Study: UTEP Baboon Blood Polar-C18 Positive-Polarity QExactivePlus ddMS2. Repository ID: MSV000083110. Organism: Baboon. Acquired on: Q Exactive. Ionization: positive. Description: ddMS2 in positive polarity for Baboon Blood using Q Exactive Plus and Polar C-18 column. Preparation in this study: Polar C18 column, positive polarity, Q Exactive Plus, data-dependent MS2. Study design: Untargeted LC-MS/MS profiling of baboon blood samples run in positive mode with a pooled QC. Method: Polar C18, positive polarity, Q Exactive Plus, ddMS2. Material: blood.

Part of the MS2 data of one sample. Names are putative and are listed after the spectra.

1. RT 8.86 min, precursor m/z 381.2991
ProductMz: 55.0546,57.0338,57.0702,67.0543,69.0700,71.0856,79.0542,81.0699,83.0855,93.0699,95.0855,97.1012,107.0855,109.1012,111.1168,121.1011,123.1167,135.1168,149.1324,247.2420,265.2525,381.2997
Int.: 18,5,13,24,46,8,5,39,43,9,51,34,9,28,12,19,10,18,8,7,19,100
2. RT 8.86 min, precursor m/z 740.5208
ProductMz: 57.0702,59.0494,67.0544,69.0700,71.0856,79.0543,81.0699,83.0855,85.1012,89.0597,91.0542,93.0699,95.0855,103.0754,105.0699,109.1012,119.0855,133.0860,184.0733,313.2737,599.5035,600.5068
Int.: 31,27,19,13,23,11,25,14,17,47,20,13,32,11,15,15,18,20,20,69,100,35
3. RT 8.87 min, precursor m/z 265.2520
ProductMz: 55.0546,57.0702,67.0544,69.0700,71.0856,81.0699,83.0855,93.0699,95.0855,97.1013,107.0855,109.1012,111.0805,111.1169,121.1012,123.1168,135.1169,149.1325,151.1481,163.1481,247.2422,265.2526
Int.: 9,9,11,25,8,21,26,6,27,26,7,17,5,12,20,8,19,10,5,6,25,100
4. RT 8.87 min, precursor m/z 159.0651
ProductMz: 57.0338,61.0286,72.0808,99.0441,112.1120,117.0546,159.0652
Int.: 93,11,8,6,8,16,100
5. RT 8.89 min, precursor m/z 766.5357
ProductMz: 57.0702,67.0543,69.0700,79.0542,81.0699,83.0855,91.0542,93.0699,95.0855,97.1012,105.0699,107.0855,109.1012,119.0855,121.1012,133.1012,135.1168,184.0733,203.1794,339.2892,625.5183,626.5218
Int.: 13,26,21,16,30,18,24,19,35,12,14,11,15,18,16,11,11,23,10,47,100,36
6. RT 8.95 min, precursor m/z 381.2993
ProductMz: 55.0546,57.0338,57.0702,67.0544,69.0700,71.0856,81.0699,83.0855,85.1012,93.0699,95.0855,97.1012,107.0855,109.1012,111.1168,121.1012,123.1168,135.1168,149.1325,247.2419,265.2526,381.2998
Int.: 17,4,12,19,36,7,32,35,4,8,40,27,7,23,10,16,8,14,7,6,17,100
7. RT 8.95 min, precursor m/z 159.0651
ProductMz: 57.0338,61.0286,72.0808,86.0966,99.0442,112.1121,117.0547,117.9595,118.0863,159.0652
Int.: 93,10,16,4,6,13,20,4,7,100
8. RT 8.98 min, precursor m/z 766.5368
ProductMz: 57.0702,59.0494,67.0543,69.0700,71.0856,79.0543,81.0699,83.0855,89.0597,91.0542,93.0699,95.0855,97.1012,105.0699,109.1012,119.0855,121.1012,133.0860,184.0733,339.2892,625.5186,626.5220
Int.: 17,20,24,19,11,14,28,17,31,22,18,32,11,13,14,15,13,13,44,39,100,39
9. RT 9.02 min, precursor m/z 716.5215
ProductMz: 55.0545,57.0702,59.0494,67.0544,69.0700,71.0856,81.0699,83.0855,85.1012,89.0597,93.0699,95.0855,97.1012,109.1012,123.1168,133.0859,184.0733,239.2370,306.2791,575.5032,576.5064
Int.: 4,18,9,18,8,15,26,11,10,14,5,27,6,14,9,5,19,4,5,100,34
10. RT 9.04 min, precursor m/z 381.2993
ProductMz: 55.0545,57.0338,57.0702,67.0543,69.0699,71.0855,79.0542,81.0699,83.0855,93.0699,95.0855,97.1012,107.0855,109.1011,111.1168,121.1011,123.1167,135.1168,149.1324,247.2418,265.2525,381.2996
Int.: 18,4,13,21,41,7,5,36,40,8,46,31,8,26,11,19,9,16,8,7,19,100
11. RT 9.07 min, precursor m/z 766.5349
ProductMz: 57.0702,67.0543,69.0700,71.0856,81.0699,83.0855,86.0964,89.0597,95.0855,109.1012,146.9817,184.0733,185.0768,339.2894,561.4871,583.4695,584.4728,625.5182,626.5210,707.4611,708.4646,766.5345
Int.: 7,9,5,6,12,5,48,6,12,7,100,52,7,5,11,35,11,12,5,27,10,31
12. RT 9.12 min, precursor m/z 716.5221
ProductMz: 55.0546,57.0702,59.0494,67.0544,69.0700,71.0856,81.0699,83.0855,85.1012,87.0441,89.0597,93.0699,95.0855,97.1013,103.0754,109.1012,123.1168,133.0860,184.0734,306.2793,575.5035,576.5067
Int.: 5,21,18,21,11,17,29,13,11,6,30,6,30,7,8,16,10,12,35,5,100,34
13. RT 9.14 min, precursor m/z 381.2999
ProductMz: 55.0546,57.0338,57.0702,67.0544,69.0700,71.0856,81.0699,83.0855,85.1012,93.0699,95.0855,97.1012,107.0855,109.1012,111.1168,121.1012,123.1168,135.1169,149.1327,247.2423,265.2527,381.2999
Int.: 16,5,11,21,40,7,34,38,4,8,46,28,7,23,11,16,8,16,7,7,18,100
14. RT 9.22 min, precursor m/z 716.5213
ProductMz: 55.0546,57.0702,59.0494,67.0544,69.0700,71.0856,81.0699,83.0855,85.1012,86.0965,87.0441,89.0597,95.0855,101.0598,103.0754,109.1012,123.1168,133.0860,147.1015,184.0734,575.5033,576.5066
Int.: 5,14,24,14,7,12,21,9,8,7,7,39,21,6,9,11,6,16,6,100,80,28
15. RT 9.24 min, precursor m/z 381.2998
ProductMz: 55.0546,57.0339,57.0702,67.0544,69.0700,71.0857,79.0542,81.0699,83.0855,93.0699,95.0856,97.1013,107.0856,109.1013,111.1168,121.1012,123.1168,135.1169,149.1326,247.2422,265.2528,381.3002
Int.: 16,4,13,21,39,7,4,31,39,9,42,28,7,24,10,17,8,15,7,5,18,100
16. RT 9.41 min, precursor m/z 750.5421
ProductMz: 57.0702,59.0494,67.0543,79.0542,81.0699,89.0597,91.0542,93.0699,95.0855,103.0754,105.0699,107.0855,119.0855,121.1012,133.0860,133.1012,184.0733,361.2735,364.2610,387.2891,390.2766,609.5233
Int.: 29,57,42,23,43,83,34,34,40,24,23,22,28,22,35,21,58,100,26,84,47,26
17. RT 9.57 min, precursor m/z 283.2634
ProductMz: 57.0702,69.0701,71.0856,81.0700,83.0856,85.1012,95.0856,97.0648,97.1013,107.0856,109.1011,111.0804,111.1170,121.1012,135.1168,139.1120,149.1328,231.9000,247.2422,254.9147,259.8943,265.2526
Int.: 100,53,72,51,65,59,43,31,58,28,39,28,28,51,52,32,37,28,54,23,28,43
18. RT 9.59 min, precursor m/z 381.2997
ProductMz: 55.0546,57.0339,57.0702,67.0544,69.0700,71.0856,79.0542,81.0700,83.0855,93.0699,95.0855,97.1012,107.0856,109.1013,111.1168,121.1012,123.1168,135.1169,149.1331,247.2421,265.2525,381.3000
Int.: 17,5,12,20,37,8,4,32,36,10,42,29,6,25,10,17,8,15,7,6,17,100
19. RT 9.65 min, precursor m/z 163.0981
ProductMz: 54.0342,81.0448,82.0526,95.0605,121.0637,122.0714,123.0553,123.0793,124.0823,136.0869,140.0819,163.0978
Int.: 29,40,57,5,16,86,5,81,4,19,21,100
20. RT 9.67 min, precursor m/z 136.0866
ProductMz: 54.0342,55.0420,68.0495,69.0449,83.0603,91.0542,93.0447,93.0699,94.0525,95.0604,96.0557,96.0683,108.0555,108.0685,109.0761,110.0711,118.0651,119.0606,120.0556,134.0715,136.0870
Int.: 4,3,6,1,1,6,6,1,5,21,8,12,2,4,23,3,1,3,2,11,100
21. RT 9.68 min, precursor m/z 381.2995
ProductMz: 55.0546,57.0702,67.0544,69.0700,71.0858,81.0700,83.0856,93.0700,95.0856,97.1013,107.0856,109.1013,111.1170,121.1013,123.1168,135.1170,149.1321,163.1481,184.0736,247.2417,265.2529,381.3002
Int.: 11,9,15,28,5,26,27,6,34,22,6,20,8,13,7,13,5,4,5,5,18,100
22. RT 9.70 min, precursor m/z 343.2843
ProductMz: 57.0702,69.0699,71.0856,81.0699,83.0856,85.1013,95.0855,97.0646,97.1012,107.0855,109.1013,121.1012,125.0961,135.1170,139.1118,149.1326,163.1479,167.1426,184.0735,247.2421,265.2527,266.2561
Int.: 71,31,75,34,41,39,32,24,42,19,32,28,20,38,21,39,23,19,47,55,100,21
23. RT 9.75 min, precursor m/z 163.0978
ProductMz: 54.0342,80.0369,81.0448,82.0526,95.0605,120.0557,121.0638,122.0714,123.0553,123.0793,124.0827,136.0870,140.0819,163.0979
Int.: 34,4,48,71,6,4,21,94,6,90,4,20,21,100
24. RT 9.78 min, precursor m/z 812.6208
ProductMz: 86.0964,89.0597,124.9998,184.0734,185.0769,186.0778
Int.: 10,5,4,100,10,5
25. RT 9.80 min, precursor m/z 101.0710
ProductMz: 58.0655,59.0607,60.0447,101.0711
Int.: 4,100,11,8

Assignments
1 (381.2991): Composition C23H41O4+; not identified further. Estimated probability 1.00.
Peaks:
  381.2997 C23H41O4+ precursor
  265.2525 C18H33O+
  247.2420 C18H31+
  149.1324 C11H17+
  135.1168 C10H15+
  123.1167 C9H15+
  121.1011 C9H13+
  111.1168 C8H15+
  109.1012 C8H13+
  107.0855 C8H11+
  97.1012 C7H13+
  95.0855 C7H11+
  93.0699 C7H9+
  83.0855 C6H11+
  81.0699 C6H9+
  79.0542 C6H7+
  71.0856 C5H11+
  69.0700 C5H9+
  67.0543 C5H7+
  57.0702 C4H9+
  57.0338 C3H5O+
  55.0546 C4H7+
2 (740.5208): Composition C41H75NO8P+; not identified further. Class: Glycerophospholipids.
Peaks:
  599.5035 C39H67O4+
  313.2737 C19H37O3+
  184.0733 C5H15NO4P+
  119.0855 C9H11+
  109.1012 C8H13+
  105.0699 C8H9+
  103.0754 C5H11O2+
  95.0855 C7H11+
  93.0699 C7H9+
  91.0542 C7H7+
  85.1012 C6H13+
  83.0855 C6H11+
  81.0699 C6H9+
  79.0543 C6H7+
  71.0856 C5H11+
  69.0700 C5H9+
  67.0544 C5H7+
  59.0494 C3H7O+
  57.0702 C4H9+
3 (265.2520): Composition C18H33O+; not identified further. Estimated probability 1.00.
Peaks:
  265.2526 C18H33O+ precursor
  247.2422 C18H31+ loss of H2O
  163.1481 C12H19+
  151.1481 C11H19+
  149.1325 C11H17+
  135.1169 C10H15+
  123.1168 C9H15+
  121.1012 C9H13+
  111.1169 C8H15+
  111.0805 C7H11O+
  109.1012 C8H13+
  107.0855 C8H11+
  97.1013 C7H13+
  95.0855 C7H11+
  93.0699 C7H9+
  83.0855 C6H11+
  81.0699 C6H9+
  71.0856 C5H11+
  69.0700 C5H9+
  67.0544 C5H7+
  57.0702 C4H9+
  55.0546 C4H7+
4 (159.0651): Composition C7H11O4+; not identified further. Estimated probability 0.98.
Peaks:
  159.0652 C7H11O4+ precursor
  117.0546 C5H9O3+ loss of C2H2O
  99.0441 C5H7O2+ loss of C2H4O2
  61.0286 C2H5O2+ loss of C5H6O2
  57.0338 C3H5O+
Ranked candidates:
  2-acetyloxyprop-1-enyl acetate, CC(=O)OC=C(C)OC(C)=O as [M+H]+, p=14%
  [(E)-3-acetyloxyprop-2-enyl] acetate, CC(=O)OC=CCOC(C)=O as [M+H]+, p=13%
  Glyceryl diacetate, CC(=O)OCC(CO)OC(C)=O as [M+H-H2O]+, p=5%
  not listed, p=68%
5 (766.5357): Composition C43H77NO8P+; not identified further. Estimated probability 0.99.
Peaks:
  625.5183 C41H69O4+
  339.2892 C21H39O3+
  203.1794 C15H23+
  184.0733 C5H15NO4P+
  135.1168 C10H15+
  133.1012 C10H13+
  121.1012 C9H13+
  119.0855 C9H11+
  109.1012 C8H13+
  107.0855 C8H11+
  105.0699 C8H9+
  97.1012 C7H13+
  95.0855 C7H11+
  93.0699 C7H9+
  91.0542 C7H7+
  83.0855 C6H11+
  81.0699 C6H9+
  79.0542 C6H7+
  69.0700 C5H9+
  67.0543 C5H7+
  57.0702 C4H9+
6 (381.2993): Composition C23H41O4+; not identified further. Estimated probability 1.00.
Peaks:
  381.2998 C23H41O4+ precursor
  265.2526 C18H33O+
  247.2419 C18H31+
  149.1325 C11H17+
  135.1168 C10H15+
  123.1168 C9H15+
  121.1012 C9H13+
  111.1168 C8H15+
  109.1012 C8H13+
  107.0855 C8H11+
  97.1012 C7H13+
  95.0855 C7H11+
  93.0699 C7H9+
  85.1012 C6H13+
  83.0855 C6H11+
  81.0699 C6H9+
  71.0856 C5H11+
  69.0700 C5H9+
  67.0544 C5H7+
  57.0702 C4H9+
  57.0338 C3H5O+
  55.0546 C4H7+
7 (159.0651): Composition C7H11O4+; not identified further.
Peaks:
  159.0652 C7H11O4+ precursor
  117.0547 C5H9O3+ loss of C2H2O
  99.0442 C5H7O2+ loss of C2H4O2
  61.0286 C2H5O2+ loss of C5H6O2
  57.0338 C3H5O+
Ranked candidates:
  2-acetyloxyprop-1-enyl acetate, CC(=O)OC=C(C)OC(C)=O as [M+H]+, p=14%
  [(E)-3-acetyloxyprop-2-enyl] acetate, CC(=O)OC=CCOC(C)=O as [M+H]+, p=13%
  Glyceryl diacetate, CC(=O)OCC(CO)OC(C)=O as [M+H-H2O]+, p=5%
  not listed, p=68%
8 (766.5368): Composition C43H77NO8P+; not identified further. Estimated probability 0.98.
Peaks:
  625.5186 C41H69O4+
  339.2892 C21H39O3+
  184.0733 C5H15NO4P+
  121.1012 C9H13+
  119.0855 C9H11+
  109.1012 C8H13+
  105.0699 C8H9+
  97.1012 C7H13+
  95.0855 C7H11+
  93.0699 C7H9+
  91.0542 C7H7+
  83.0855 C6H11+
  81.0699 C6H9+
  79.0543 C6H7+
  71.0856 C5H11+
  69.0700 C5H9+
  67.0543 C5H7+
  59.0494 C3H7O+
  57.0702 C4H9+
9 (716.5215): Composition C39H75NO8P+; not identified further.
Peaks:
  575.5032 C37H67O4+
  306.2791 C20H36NO+
  239.2370 C16H31O+
  184.0733 C5H15NO4P+
  123.1168 C9H15+
  109.1012 C8H13+
  97.1012 C7H13+
  95.0855 C7H11+
  93.0699 C7H9+
  85.1012 C6H13+
  83.0855 C6H11+
  81.0699 C6H9+
  71.0856 C5H11+
  69.0700 C5H9+
  67.0544 C5H7+
  59.0494 C3H7O+
  57.0702 C4H9+
  55.0545 C4H7+
10 (381.2993): Composition C23H41O4+; not identified further. Class: Glycerolipids. Estimated probability 1.00.
Peaks:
  381.2996 C23H41O4+ precursor
  265.2525 C18H33O+
  247.2418 C18H31+
  149.1324 C11H17+
  135.1168 C10H15+
  123.1167 C9H15+
  121.1011 C9H13+
  111.1168 C8H15+
  109.1011 C8H13+
  107.0855 C8H11+
  97.1012 C7H13+
  95.0855 C7H11+
  93.0699 C7H9+
  83.0855 C6H11+
  81.0699 C6H9+
  79.0542 C6H7+
  71.0855 C5H11+
  69.0699 C5H9+
  67.0543 C5H7+
  57.0702 C4H9+
  57.0338 C3H5O+
  55.0545 C4H7+
11 (766.5349): Composition C41H78NNaO8P+; not identified further. Class: Glycerophospholipids.
Peaks:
  766.5345 C41H78NNaO8P+ precursor
  707.4611 C38H69NaO8P+ loss of C3H9N
  339.2894 C21H39O3+
  146.9817 C2H5NaO4P+
  109.1012 C8H13+
  95.0855 C7H11+
  86.0964 C5H12N+
  83.0855 C6H11+
  81.0699 C6H9+
  71.0856 C5H11+
  69.0700 C5H9+
  67.0543 C5H7+
  57.0702 C4H9+
12 (716.5221): Composition C39H75NO8P+; not identified further. Class: Glycerophospholipids.
Peaks:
  575.5035 C37H67O4+
  306.2793 C20H36NO+
  184.0734 C5H15NO4P+
  123.1168 C9H15+
  109.1012 C8H13+
  103.0754 C5H11O2+
  97.1013 C7H13+
  95.0855 C7H11+
  93.0699 C7H9+
  87.0441 C4H7O2+
  85.1012 C6H13+
  83.0855 C6H11+
  81.0699 C6H9+
  71.0856 C5H11+
  69.0700 C5H9+
  67.0544 C5H7+
  59.0494 C3H7O+
  57.0702 C4H9+
  55.0546 C4H7+
13 (381.2999): Composition C23H41O4+; not identified further.
Peaks:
  381.2999 C23H41O4+ precursor
  265.2527 C18H33O+
  247.2423 C18H31+
  149.1327 C11H17+
  135.1169 C10H15+
  123.1168 C9H15+
  121.1012 C9H13+
  111.1168 C8H15+
  109.1012 C8H13+
  107.0855 C8H11+
  97.1012 C7H13+
  95.0855 C7H11+
  93.0699 C7H9+
  85.1012 C6H13+
  83.0855 C6H11+
  81.0699 C6H9+
  71.0856 C5H11+
  69.0700 C5H9+
  67.0544 C5H7+
  57.0702 C4H9+
  57.0338 C3H5O+
  55.0546 C4H7+
14 (716.5213): Composition C39H75NO8P+; not identified further. Estimated probability 0.99.
Peaks:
  575.5033 C37H67O4+
  184.0734 C5H15NO4P+
  147.1015 C7H15O3+
  123.1168 C9H15+
  109.1012 C8H13+
  103.0754 C5H11O2+
  101.0598 C5H9O2+
  95.0855 C7H11+
  87.0441 C4H7O2+
  86.0965 C5H12N+
  85.1012 C6H13+
  83.0855 C6H11+
  81.0699 C6H9+
  71.0856 C5H11+
  69.0700 C5H9+
  67.0544 C5H7+
  59.0494 C3H7O+
  57.0702 C4H9+
  55.0546 C4H7+
15 (381.2998): Composition C23H41O4+; not identified further.
Peaks:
  381.3002 C23H41O4+ precursor
  265.2528 C18H33O+
  247.2422 C18H31+
  149.1326 C11H17+
  135.1169 C10H15+
  123.1168 C9H15+
  121.1012 C9H13+
  111.1168 C8H15+
  109.1013 C8H13+
  107.0856 C8H11+
  97.1013 C7H13+
  95.0856 C7H11+
  93.0699 C7H9+
  83.0855 C6H11+
  81.0699 C6H9+
  79.0542 C6H7+
  71.0857 C5H11+
  69.0700 C5H9+
  67.0544 C5H7+
  57.0702 C4H9+
  57.0339 C3H5O+
  55.0546 C4H7+
16 (750.5421): Composition C43H77NO7P+; not identified further. Estimated probability 0.98.
Peaks:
  609.5233 C41H69O3+
  390.2766 C20H41NO4P+
  387.2891 C25H39O3+
  364.2610 C18H39NO4P+
  361.2735 C23H37O3+
  184.0733 C5H15NO4P+
  133.1012 C10H13+
  121.1012 C9H13+
  119.0855 C9H11+
  107.0855 C8H11+
  105.0699 C8H9+
  103.0754 C5H11O2+
  95.0855 C7H11+
  93.0699 C7H9+
  91.0542 C7H7+
  81.0699 C6H9+
  79.0542 C6H7+
  67.0543 C5H7+
  59.0494 C3H7O+
  57.0702 C4H9+
17 (283.2634): Composition C18H35O2+; not identified further.
Peaks:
  265.2526 C18H33O+ loss of H2O
  247.2422 C18H31+ loss of 2 H2O
  149.1328 C11H17+
  139.1120 C9H15O+
  135.1168 C10H15+
  121.1012 C9H13+
  111.1170 C8H15+
  111.0804 C7H11O+
  109.1011 C8H13+
  107.0856 C8H11+
  97.1013 C7H13+
  97.0648 C6H9O+
  95.0856 C7H11+
  85.1012 C6H13+
  83.0856 C6H11+
  81.0700 C6H9+
  71.0856 C5H11+
  69.0701 C5H9+
  57.0702 C4H9+
18 (381.2997): Composition C23H41O4+; not identified further. Estimated probability 1.00.
Peaks:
  381.3000 C23H41O4+ precursor
  265.2525 C18H33O+
  247.2421 C18H31+
  149.1331 C11H17+
  135.1169 C10H15+
  123.1168 C9H15+
  121.1012 C9H13+
  111.1168 C8H15+
  109.1013 C8H13+
  107.0856 C8H11+
  97.1012 C7H13+
  95.0855 C7H11+
  93.0699 C7H9+
  83.0855 C6H11+
  81.0700 C6H9+
  79.0542 C6H7+
  71.0856 C5H11+
  69.0700 C5H9+
  67.0544 C5H7+
  57.0702 C4H9+
  57.0339 C3H5O+
  55.0546 C4H7+
19 (163.0981): Composition C8H11N4+; not identified further.
Peaks:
  163.0978 C8H11N4+ precursor
  136.0869 C7H10N3+ loss of HCN
  123.0793 C6H9N3+•
  122.0714 C6H8N3+ loss of C2H3N
  121.0637 C6H7N3+•
  95.0605 C5H7N2+ loss of C3H4N2
  81.0448 C4H5N2+ loss of C4H6N2
  54.0342 C3H4N+
20 (136.0866): Composition C7H10N3+; not identified further. Estimated probability 1.00.
Peaks:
  136.0870 C7H10N3+ precursor
  120.0556 C6H6N3+ loss of CH4
  119.0606 C7H7N2+ loss of NH3
  110.0711 C5H8N3+ loss of C2H2
  109.0761 C6H9N2+ loss of HCN
  108.0685 C6H8N2+•
  108.0555 C5H6N3+ loss of C2H4
  96.0557 C4H6N3+ loss of C3H4
  95.0604 C5H7N2+ loss of C2H3N
  94.0525 C5H6N2+•
  93.0447 C5H5N2+ loss of C2H5N
  83.0603 C4H7N2+ loss of C3H3N
  69.0449 C3H5N2+ loss of C4H5N
  68.0495 C4H6N+ loss of C3H4N2
  54.0342 C3H4N+ loss of C4H6N2
21 (381.2995): Composition C23H41O4+; not identified further. Class: Glycerolipids.
Peaks:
  381.3002 C23H41O4+ precursor
  265.2529 C18H33O+
  247.2417 C18H31+
  184.0736 C9H12O4+•
  163.1481 C12H19+
  149.1321 C11H17+
  135.1170 C10H15+
  123.1168 C9H15+
  121.1013 C9H13+
  111.1170 C8H15+
  109.1013 C8H13+
  107.0856 C8H11+
  97.1013 C7H13+
  95.0856 C7H11+
  93.0700 C7H9+
  83.0856 C6H11+
  81.0700 C6H9+
  71.0858 C5H11+
  69.0700 C5H9+
  67.0544 C5H7+
  57.0702 C4H9+
  55.0546 C4H7+
22 (343.2843): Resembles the [M+H]+ spectrum of Methyl 12-hydroxyoctadecanoate (CCCCCCC(O)CCCCCCCCCCC(=O)OC, m/z 315.2894); the precursor differs by +CO. Formula C20H38O4, [M+H]+. The formula is firmer than the structure.
Peaks:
  265.2527 C18H33O+ loss of C2H6O3
  247.2421 C18H31+ loss of C2H8O4
  167.1426 C11H19O+
  163.1479 C12H19+
  149.1326 C11H17+
  139.1118 C9H15O+
  135.1170 C10H15+
  125.0961 C8H13O+
  121.1012 C9H13+
  109.1013 C8H13+
  107.0855 C8H11+
  97.1012 C7H13+
  97.0646 C6H9O+
  95.0855 C7H11+
  85.1013 C6H13+
  83.0856 C6H11+
  81.0699 C6H9+
  71.0856 C5H11+
  69.0699 C5H9+
  57.0702 C4H9+
23 (163.0978): Composition C8H11N4+; not identified further. Estimated probability 1.00.
Peaks:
  163.0979 C8H11N4+ precursor
  136.0870 C7H10N3+ loss of HCN
  123.0793 C6H9N3+•
  122.0714 C6H8N3+ loss of C2H3N
  121.0638 C6H7N3+•
  120.0557 C6H6N3+ loss of C2H5N
  95.0605 C5H7N2+ loss of C3H4N2
  81.0448 C4H5N2+ loss of C4H6N2
  54.0342 C3H4N+
24 (812.6208): [M+H]+ of PC 38:3, C46H86NO8P. Estimated probability 0.95.
Peaks:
  184.0734 C5H15NO4P+
  124.9998 C2H6O4P+
  86.0964 C5H12N+
25 (101.0710): Ion C4H9N2O+, likely [M+H]+ of C4H8N2O; structure open.
Peaks:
  101.0711 C4H9N2O+ precursor
  60.0447 C2H6NO+ loss of C2H3N
  59.0607 C2H7N2+ loss of C2H2O
  58.0655 C3H8N+ loss of HNCO
Ranked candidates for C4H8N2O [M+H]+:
  CC(=O)N(C)C=N (in silico), p=20%
  not listed, p=80%
